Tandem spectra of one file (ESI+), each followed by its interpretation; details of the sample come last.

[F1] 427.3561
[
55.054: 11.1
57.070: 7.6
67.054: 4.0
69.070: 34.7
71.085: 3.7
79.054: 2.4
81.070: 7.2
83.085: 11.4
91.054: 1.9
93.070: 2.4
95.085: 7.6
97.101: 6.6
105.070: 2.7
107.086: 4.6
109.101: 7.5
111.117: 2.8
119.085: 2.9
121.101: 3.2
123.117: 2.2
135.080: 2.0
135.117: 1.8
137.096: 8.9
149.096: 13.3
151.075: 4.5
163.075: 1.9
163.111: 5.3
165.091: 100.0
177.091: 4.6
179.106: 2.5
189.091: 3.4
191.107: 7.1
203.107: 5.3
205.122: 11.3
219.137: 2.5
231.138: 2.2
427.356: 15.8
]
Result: Ion formula C29H47O2+; adduct and structure open. Likely class: Prenol lipids. Estimated probability 0.99. Observed at 8.7 min.

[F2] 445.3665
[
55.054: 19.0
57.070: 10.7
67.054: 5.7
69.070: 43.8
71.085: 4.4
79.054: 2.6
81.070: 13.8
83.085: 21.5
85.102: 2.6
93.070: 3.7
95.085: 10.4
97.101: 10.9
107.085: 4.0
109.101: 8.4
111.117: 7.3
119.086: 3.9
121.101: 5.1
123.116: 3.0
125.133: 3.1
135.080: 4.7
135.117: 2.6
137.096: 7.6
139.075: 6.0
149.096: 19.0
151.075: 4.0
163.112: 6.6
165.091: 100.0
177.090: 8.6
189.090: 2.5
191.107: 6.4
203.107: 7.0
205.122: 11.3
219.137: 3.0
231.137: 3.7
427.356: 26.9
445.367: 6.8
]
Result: Ion formula C29H49O3+; adduct and structure open. Likely class: Prenol lipids. Estimated probability 1.00. Observed at 8.6 min.

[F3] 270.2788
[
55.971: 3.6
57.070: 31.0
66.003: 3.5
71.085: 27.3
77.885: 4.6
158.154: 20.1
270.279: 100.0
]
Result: C17H36NO+; most likely C17H35NO as [M+H]+. No structure assigned. Estimated probability 0.96. Observed at 8.5 min.
Structure candidates for C17H35NO [M+H]+, most likely first: 0.28 N,N-bis(2-ethylhexyl)formamide, CCCCC(CC)CN(C=O)CC(CC)CCCC; 0.06 N,N-dioctylformamide, CCCCCCCCN(C=O)CCCCCCCC; 0.04 N-octylnonanamide, CCCCCCCCNC(=O)CCCCCCCC; 0.62 something else

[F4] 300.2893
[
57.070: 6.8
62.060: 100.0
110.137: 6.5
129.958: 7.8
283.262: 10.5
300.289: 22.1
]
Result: N-acylethanolamine; NAE 16:0; C18H37NO2; [M+H]+. Observed at 8.9 min.

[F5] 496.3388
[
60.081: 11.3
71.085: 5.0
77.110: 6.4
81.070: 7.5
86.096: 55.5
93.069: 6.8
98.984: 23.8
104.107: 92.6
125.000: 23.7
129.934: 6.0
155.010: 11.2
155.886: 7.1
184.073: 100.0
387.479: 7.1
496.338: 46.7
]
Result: LPC 16:0, C24H50NO7P, [M+H]+; lysophosphatidylcholine by its class-specific fragments. Observed at 8.4 min.

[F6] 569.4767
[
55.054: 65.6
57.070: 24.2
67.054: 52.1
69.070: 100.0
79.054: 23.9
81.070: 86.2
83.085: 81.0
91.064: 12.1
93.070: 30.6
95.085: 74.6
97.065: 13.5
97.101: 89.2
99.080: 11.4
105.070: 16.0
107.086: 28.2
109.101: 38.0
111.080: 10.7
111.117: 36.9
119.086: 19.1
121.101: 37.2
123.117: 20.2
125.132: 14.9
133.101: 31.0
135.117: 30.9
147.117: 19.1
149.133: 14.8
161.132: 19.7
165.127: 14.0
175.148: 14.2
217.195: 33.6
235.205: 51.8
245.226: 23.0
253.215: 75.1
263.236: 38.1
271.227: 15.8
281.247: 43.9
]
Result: Ion formula probably C34H65O6+. Estimated probability 0.85. Observed at 8.5 min.

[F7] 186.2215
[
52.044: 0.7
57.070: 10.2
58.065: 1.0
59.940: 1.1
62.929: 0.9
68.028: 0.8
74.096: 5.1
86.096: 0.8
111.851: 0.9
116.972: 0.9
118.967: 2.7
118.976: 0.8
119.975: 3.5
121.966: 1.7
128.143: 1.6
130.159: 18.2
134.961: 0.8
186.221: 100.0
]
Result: Ion formula C12H28N+; adduct and structure open. Likely class: Organonitrogen compounds. Estimated probability 1.00. Observed at 8.5 min.

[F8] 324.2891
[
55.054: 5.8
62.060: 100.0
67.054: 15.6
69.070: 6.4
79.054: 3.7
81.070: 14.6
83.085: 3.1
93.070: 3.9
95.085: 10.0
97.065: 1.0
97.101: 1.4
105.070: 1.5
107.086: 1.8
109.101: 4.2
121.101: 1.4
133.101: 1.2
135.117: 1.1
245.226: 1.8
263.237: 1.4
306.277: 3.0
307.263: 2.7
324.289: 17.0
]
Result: Lipid NAE 18:2 (C20H37NO2, [M+H]+); chains and positions are not fixed. Estimated probability 0.99. Observed at 8.7 min.

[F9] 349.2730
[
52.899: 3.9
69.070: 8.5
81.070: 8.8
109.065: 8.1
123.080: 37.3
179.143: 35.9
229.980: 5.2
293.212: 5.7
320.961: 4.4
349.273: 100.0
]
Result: Ion formula C22H37O3+; adduct and structure open. Estimated probability 0.99. Observed at 8.6 min.

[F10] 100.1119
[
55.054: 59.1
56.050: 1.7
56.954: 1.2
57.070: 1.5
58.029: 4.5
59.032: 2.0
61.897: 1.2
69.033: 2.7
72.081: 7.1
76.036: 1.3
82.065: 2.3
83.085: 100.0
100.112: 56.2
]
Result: Ion formula C6H14N+; adduct and structure open. Likely class: Organonitrogen compounds. Estimated probability 1.00. Observed at 9.3 min.

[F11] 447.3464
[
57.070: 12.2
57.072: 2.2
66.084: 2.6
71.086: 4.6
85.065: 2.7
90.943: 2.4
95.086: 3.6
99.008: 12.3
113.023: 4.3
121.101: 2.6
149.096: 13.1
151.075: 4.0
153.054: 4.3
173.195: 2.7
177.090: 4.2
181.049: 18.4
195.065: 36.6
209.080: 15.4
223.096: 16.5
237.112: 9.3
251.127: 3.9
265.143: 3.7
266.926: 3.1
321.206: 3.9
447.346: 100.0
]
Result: Ion formula C28H47O4+; adduct and structure open. Estimated probability 0.93. Observed at 8.6 min.

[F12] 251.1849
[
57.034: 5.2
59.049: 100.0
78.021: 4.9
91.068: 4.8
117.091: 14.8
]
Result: C12H27O5+; most likely C12H26O5 as [M+H]+. No structure assigned. Likely class: Organooxygen compounds. Estimated probability 0.97. Observed at 8.8 min.
Structure candidates for C12H26O5 [M+H]+, most likely first: 0.54 Tetrapropylene glycol, CC(O)COC(C)COC(C)COC(C)CO; 0.07 CC(O)COCC(C)OC(C)COCC(C)O; 0.06 1-[2-[2-(2-hydroxypropoxy)propoxy]propoxy]propan-2-ol, CC(O)COCC(C)OCC(C)OCC(C)O; 0.04 3-[3-[3-(3-hydroxypropoxy)propoxy]propoxy]propan-1-ol, OCCCOCCCOCCCOCCCO; 0.29 something else

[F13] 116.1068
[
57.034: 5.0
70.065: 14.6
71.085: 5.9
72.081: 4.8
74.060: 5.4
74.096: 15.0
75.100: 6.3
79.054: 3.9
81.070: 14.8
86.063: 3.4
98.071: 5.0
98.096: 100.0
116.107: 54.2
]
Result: Ion formula C6H14NO+; adduct and structure open. Estimated probability 1.00. Observed at 9.3 min.

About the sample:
Sample origin: Mus musculus
Acquired on: Q Exactive
Sample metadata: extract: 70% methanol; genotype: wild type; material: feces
Data set: BAAT knockout mouse metabolome
